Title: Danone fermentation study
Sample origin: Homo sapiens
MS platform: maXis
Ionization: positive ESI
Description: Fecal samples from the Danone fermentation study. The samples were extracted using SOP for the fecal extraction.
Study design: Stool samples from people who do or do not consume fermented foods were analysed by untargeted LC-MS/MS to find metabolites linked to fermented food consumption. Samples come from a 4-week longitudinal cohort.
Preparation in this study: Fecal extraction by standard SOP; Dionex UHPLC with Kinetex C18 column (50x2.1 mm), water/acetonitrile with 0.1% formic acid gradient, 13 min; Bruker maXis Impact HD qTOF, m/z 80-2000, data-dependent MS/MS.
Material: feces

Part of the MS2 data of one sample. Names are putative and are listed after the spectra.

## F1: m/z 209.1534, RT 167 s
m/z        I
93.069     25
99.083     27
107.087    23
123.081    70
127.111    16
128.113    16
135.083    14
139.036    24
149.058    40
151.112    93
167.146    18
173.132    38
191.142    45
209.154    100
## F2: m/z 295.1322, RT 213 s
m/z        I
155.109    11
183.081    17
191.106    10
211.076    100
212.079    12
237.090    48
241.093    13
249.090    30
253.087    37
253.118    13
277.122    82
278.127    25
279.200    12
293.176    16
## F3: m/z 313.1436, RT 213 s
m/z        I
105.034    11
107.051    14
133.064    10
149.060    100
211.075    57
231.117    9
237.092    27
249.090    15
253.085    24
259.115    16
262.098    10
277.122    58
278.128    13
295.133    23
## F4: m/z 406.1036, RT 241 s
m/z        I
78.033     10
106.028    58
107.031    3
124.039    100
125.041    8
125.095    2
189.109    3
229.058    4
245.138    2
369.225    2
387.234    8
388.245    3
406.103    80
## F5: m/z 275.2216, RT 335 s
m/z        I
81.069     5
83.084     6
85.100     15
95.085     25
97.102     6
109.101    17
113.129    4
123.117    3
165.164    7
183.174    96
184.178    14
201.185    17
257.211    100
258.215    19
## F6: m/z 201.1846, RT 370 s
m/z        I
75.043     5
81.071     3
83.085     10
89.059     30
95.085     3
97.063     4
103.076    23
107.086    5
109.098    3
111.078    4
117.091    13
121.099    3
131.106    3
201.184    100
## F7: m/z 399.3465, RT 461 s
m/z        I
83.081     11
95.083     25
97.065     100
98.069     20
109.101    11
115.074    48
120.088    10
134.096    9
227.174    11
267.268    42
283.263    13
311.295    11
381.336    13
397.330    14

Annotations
F1 (209.1534): Composition C13H21O2+; not identified further.
Peak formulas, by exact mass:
93.069: C7H9+ loss of C6H12O2
123.081: C8H11O+ loss of C5H10O
127.111: C8H15O+ loss of C5H6O
151.112: C10H15O+ loss of C3H6O
173.132: C13H17+ loss of 2 H2O
191.142: C13H19O+ loss of H2O
209.154: C13H21O2+ precursor
Candidates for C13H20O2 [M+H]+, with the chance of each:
46% CC(=O)C=CC12OC1(C)CCCC2(C)C
4% hydroxy-beta-ionone, CC(=O)C=CC1=C(C)CC(O)CC1(C)C
50% something else
F2 (295.1322): Composition C19H19O3+; not identified further. Confidence 0.92.
Peak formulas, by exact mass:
183.081: C13H11O+ loss of C6H8O2
191.106: C12H15O2+ loss of C7H4O
211.076: C14H11O2+ loss of C5H8O
237.090: C16H13O2+ loss of C3H6O
249.090: C17H13O2+ loss of C2H6O
253.087: C16H13O3+ loss of C3H6
277.122: C19H17O2+ loss of H2O
F3 (313.1436): Composition C19H21O4+; not identified further.
Peak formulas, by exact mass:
105.034: C7H5O+
133.064: C9H9O+ loss of C10H12O3
149.060: C9H9O2+ loss of C10H12O2
211.075: C14H11O2+ loss of C5H10O2
231.117: C18H15+ loss of CH6O4
237.092: C16H13O2+ loss of C3H8O2
249.090: C17H13O2+ loss of C2H8O2
253.085: C16H13O3+ loss of C3H8O
277.122: C19H17O2+ loss of 2 H2O
295.133: C19H19O3+ loss of H2O
F4 (406.1036): Ion C16H19F3N3O4S+; neutral C16H18F3N3O4S, RDBE 8; structure open.
Peak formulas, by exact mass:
78.033: C5H4N+
106.028: C6H4NO+
124.039: C6H6NO2+
406.103: C16H19F3N3O4S+ precursor
F5 (275.2216): Lipid MG 12:0 (C15H30O4, [M+H]+); chains and positions are not fixed. Confidence 0.92.
Peak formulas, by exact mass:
85.100: C6H13+ loss of C9H18O4
95.085: C7H11+ loss of C8H20O4
97.102: C7H13+ loss of C8H18O4
109.101: C8H13+ loss of C7H18O4
165.164: C12H21+ loss of C3H10O4
183.174: C12H23O+ loss of C3H8O3
201.185: C12H25O2+ loss of C3H6O2
257.211: C15H29O3+ loss of H2O
F6 (201.1846): Composition C12H25O2+; not identified further. Likely class: Fatty Acyls. Confidence 1.00.
Peak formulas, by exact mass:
75.043: C3H7O2+ loss of C9H18
81.071: C6H9+ loss of C6H16O2
83.085: C6H11+ loss of C6H14O2
95.085: C7H11+ loss of C5H14O2
103.076: C5H11O2+ loss of C7H14
107.086: C8H11+ loss of C4H14O2
117.091: C6H13O2+ loss of C6H12
131.106: C7H15O2+ loss of C5H10
201.184: C12H25O2+ precursor
F7 (399.3465): Composition C24H47O4+; not identified further. Confidence 1.00.
Peak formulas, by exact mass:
97.065: C6H9O+
109.101: C8H13+
115.074: C6H11O2+
267.268: C18H35O+ loss of C6H12O3
283.263: C18H35O2+ loss of C6H12O2
311.295: C20H39O2+ loss of C4H8O2
381.336: C24H45O3+ loss of H2O
Candidates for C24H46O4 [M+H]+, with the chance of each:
20% Dilauroyl peroxide, CCCCCCCCCCCC(=O)OOC(=O)CCCCCCCCCCC
13% CCCCCCCCCCCCCCCCCC(=O)OCC1COC(C)(C)O1
10% 6-octadecanoyloxyhexanoic acid, CCCCCCCCCCCCCCCCCC(=O)OCCCCCC(=O)O
57% something else
